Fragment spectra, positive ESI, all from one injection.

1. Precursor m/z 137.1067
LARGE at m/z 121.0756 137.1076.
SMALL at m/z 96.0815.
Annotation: C8H13N2+; most likely C8H12N2 as [M+H]+. No structure assigned. Confidence 0.92. RT 575 s.
Possible structures for C8H12N2 [M+H]+ (probability): 0.15 2,3,5,6-Tetramethylpyrazine, Cc1nc(C)c(C)nc1C; 0.06 5-methyl-2,4,6-trimethylidene-1,3-diazinane, C=C1NC(=C)C(C)C(=C)N1; 0.79 none of these

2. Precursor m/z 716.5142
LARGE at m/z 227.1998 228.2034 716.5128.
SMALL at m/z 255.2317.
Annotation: C35H74NO13+; most likely C35H70O13 as [M+NH4]+. No structure assigned. Class: Fatty Acyls. Confidence 0.93. RT 403 s.
Possible structures for C35H70O13 [M+NH4]+ (probability): 0.48 CCCCCCCCCCCC(=O)OCCOCCOCCOCCOCCOCCOCCOCCOCCOCCOCCOC; 0.52 none of these

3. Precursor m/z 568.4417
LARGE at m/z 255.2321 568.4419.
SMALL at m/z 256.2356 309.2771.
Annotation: C29H62NO9+; most likely C29H58O9 as [M+NH4]+. No structure assigned. Confidence 0.97. RT 447 s.
Possible structures for C29H58O9 [M+NH4]+ (probability): 0.21 CCCCCCCCCCCCCC(=O)OCCOCCOCCOCCOCCOCCOCCOC (in silico); 0.79 none of these

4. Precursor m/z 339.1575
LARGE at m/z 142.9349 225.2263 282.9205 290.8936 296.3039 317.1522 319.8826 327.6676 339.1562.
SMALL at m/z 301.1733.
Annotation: Unassigned. RT 373 s.

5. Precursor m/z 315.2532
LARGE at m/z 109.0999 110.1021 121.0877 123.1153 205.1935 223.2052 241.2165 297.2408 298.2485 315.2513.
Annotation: C18H35O4+; most likely C18H34O4 as [M+H]+. No structure assigned. Confidence 0.90. RT 386 s.

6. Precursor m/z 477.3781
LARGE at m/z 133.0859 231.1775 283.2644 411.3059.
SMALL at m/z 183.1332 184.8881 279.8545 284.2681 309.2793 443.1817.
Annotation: Ion formula C26H53O7+; adduct and structure open. Another ion of the same compound would help confirm this. Confidence 0.91. RT 459 s.

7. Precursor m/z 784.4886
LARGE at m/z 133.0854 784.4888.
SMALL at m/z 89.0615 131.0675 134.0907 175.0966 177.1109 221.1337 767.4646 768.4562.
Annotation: HO-PEG17-OH, OCCOCCOCCOCCOCCOCCOCCOCCOCCOCCOCCOCCOCCOCCOCCOCCOCCO; C34H70O18, [M+NH4]+. No standard was run. Confidence 0.96. RT 193 s.
Possible structures for C34H70O18 [M+NH4]+ (probability): 0.96 HO-PEG17-OH, OCCOCCOCCOCCOCCOCCOCCOCCOCCOCCOCCOCCOCCOCCOCCOCCOCCO; 0.04 none of these

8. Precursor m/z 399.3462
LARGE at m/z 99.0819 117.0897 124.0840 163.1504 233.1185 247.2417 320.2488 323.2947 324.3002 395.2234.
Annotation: Ion formula C24H47O4+; adduct and structure open. Confidence 0.92. RT 497 s.
Possible structures for C24H46O4 [M+H]+ (probability): 0.13 Dilauroyl peroxide, CCCCCCCCCCCC(=O)OOC(=O)CCCCCCCCCCC; 0.06 1-(2-hydroxypropoxy)propan-2-yl (Z)-octadec-9-enoate, CCCCCCCCC=CCCCCCCCC(=O)OC(C)COCC(C)O; 0.04 2-(2-methoxyethoxy)ethyl 8-(2-octylcyclopropyl)octanoate, CCCCCCCCC1CC1CCCCCCCC(=O)OCCOCCOC; 0.77 none of these

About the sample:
Source: Homo sapiens
Mass spectrometer: maXis
Preparation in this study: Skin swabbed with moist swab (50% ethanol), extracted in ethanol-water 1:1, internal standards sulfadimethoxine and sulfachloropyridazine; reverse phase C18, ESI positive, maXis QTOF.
Material: facial skin swab
Extract: ethanol-water 1:1
Method: C18 reverse phase, ESI positive, maXis
Clinical group: healthy
Dataset: Shiseido skin samples
Repository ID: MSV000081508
